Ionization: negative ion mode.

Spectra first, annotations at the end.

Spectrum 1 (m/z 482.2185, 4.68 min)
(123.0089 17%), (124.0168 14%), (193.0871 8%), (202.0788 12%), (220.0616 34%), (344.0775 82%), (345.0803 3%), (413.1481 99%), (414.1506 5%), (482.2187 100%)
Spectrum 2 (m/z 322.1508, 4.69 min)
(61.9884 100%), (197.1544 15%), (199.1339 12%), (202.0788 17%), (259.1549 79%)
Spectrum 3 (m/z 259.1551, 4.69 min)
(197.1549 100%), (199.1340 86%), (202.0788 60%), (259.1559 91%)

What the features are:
1 (482.2185): Tentative composition C27H32NO7-. (p = 0.50).
Peaks: 124.0168: C6H4O3-•; 193.0871: C11H13O3-; 220.0616: C11H10NO4-; 344.0775: C17H14NO7-; 413.1481: C22H23NO7-•; 482.2187: precursor
2 (322.1508): Tentative composition C13H24NO8-. (p = 0.58).
Peaks: 197.1544: C12H21O2-; 199.1339: C11H19O3-
3 (259.1551): Composition C13H23O5-; not identified further. (p = 1.00).
Peaks: 197.1549: C12H21O2- loss of CH2O3; 199.1340: C11H19O3- loss of C2H4O2; 259.1559: precursor
